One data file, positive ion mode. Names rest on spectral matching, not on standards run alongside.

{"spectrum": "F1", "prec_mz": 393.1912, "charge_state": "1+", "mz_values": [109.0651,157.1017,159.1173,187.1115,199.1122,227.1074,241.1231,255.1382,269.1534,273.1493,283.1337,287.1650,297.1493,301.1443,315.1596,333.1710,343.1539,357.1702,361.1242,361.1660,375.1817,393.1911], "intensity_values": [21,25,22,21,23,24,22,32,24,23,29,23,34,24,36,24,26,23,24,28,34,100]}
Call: Likely formula C21H28O7 ([M+H]+, ion C21H29O7+). RT 7.7 min.
Fragment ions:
393.1911 = C21H29O7+ precursor
375.1817 = C21H27O6+
361.1660 = C20H25O6+
357.1702 = C21H25O5+
343.1539 = C20H23O5+
333.1710 = C19H25O5+
315.1596 = C19H23O4+
301.1443 = C18H21O4+
297.1493 = C19H21O3+
287.1650 = C18H23O3+
283.1337 = C18H19O3+
273.1493 = C17H21O3+
269.1534 = C18H21O2+
255.1382 = C17H19O2+
241.1231 = C16H17O2+
227.1074 = C15H15O2+
199.1122 = C14H15O+
187.1115 = C13H15O+
159.1173 = C12H15+
157.1017 = C12H13+
109.0651 = C7H9O+

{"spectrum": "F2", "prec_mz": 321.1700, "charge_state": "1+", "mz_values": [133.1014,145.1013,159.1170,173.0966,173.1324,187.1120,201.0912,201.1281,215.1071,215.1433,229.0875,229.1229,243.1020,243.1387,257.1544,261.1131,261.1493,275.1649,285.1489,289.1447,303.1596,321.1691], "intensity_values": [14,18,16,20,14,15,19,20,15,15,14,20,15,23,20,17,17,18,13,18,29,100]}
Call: Composition C18H25O5+; not identified further. RT 7.8 min.
Fragment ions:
321.1691 = C18H25O5+ precursor
303.1596 = C18H23O4+
289.1447 = C17H21O4+
285.1489 = C18H21O3+
275.1649 = C17H23O3+
261.1493 = C16H21O3+
261.1131 = C15H17O4+
257.1544 = C17H21O2+
243.1387 = C16H19O2+
243.1020 = C15H15O3+
229.1229 = C15H17O2+
215.1433 = C15H19O+
215.1071 = C14H15O2+
201.1281 = C14H17O+
201.0912 = C13H13O2+
187.1120 = C13H15O+
173.1324 = C13H17+
173.0966 = C12H13O+
159.1170 = C12H15+
145.1013 = C11H13+
133.1014 = C10H13+

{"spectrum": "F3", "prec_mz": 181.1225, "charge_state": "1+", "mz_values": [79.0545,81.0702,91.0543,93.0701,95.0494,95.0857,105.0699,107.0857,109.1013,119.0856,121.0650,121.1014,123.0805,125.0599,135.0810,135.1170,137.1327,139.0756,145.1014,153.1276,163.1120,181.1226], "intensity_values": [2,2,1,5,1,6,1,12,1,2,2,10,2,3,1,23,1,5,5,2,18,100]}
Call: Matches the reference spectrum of Dihydroactinidiolide. Formula C11H16O2, ion [M+H]+, structure CC1(C)CCCC2(C)OC(=O)C=C12. RT 7.9 min.
Fragment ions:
181.1226 = C11H17O2+ precursor
163.1120 = C11H15O+
153.1276 = C10H17O+
145.1014 = C11H13+
139.0756 = C8H11O2+
137.1327 = C10H17+
135.1170 = C10H15+
125.0599 = C7H9O2+
123.0805 = C8H11O+
121.1014 = C9H13+
121.0650 = C8H9O+
119.0856 = C9H11+
109.1013 = C8H13+
107.0857 = C8H11+
105.0699 = C8H9+
95.0857 = C7H11+
93.0701 = C7H9+
91.0543 = C7H7+
81.0702 = C6H9+
79.0545 = C6H7+

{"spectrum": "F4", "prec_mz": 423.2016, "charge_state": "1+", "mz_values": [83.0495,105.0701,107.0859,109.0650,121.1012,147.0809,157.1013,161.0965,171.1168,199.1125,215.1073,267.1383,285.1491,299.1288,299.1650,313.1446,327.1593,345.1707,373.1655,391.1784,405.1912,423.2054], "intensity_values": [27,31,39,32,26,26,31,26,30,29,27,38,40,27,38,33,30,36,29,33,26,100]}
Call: Tentative composition C22H31O8+. RT 7.9 min.
Fragment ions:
423.2054 = C22H31O8+ precursor
405.1912 = C22H29O7+
373.1655 = C21H25O6+
345.1707 = C20H25O5+
327.1593 = C20H23O4+
313.1446 = C19H21O4+
299.1650 = C19H23O3+
285.1491 = C18H21O3+
215.1073 = C14H15O2+
199.1125 = C14H15O+
171.1168 = C13H15+
161.0965 = C11H13O+
157.1013 = C12H13+
147.0809 = C10H11O+
121.1012 = C9H13+
109.0650 = C7H9O+
107.0859 = C8H11+
105.0701 = C8H9+
83.0495 = C5H7O+

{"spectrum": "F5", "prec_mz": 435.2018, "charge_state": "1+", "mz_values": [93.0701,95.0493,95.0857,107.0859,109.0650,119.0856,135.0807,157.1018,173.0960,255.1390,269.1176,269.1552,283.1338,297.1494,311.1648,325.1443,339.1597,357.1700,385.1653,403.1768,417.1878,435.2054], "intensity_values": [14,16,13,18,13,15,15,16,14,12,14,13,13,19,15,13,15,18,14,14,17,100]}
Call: Unassigned. RT 7.9 min.

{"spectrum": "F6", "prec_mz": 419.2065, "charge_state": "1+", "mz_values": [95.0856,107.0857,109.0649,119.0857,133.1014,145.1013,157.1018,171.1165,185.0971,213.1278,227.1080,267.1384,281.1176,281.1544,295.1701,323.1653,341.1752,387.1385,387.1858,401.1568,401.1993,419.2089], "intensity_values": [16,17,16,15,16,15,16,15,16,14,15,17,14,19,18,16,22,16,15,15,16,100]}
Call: Composition C23H31O7+; not identified further. RT 7.9 min.
Fragment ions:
419.2089 = C23H31O7+ precursor
341.1752 = C21H25O4+
323.1653 = C21H23O3+
295.1701 = C20H23O2+
281.1544 = C19H21O2+
267.1384 = C18H19O2+
227.1080 = C15H15O2+
213.1278 = C15H17O+
185.0971 = C13H13O+
171.1165 = C13H15+
157.1018 = C12H13+
145.1013 = C11H13+
133.1014 = C10H13+
119.0857 = C9H11+
109.0649 = C7H9O+
107.0857 = C8H11+
95.0856 = C7H11+

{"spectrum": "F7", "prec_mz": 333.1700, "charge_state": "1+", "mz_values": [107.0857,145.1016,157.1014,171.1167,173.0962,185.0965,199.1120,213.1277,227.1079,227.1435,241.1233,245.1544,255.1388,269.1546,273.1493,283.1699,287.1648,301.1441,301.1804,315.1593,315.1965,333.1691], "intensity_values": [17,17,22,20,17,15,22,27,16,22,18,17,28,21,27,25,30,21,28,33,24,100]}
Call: Composition C19H25O5+; not identified further. RT 8.0 min.
Fragment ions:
333.1691 = C19H25O5+ precursor
315.1593 = C19H23O4+
301.1441 = C18H21O4+
287.1648 = C18H23O3+
273.1493 = C17H21O3+
269.1546 = C18H21O2+
255.1388 = C17H19O2+
245.1544 = C16H21O2+
241.1233 = C16H17O2+
227.1435 = C16H19O+
227.1079 = C15H15O2+
213.1277 = C15H17O+
199.1120 = C14H15O+
185.0965 = C13H13O+
173.0962 = C12H13O+
171.1167 = C13H15+
157.1014 = C12H13+
145.1016 = C11H13+
107.0857 = C8H11+

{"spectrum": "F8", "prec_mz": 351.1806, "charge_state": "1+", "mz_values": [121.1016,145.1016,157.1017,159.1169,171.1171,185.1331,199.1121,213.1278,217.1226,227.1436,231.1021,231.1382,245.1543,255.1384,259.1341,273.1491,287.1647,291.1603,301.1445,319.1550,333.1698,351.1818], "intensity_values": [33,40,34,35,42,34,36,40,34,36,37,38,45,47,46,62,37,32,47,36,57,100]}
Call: Likely formula C19H26O6 ([M+H]+, ion C19H27O6+). RT 8.1 min.
Fragment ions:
351.1818 = C19H27O6+ precursor
333.1698 = C19H25O5+
319.1550 = C18H23O5+
301.1445 = C18H21O4+
291.1603 = C17H23O4+
287.1647 = C18H23O3+
273.1491 = C17H21O3+
259.1341 = C16H19O3+
255.1384 = C17H19O2+
245.1543 = C16H21O2+
231.1382 = C15H19O2+
231.1021 = C14H15O3+
227.1436 = C16H19O+
217.1226 = C14H17O2+
213.1278 = C15H17O+
199.1121 = C14H15O+
185.1331 = C14H17+
171.1171 = C13H15+
159.1169 = C12H15+
157.1017 = C12H13+
145.1016 = C11H13+
121.1016 = C9H13+

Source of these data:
Source given for the study: environmental samples
Instrument: Q Exactive
Sample: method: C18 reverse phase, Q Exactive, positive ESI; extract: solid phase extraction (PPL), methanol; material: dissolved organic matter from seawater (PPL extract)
Project: Lab ETNP 2017 and 2018
Repository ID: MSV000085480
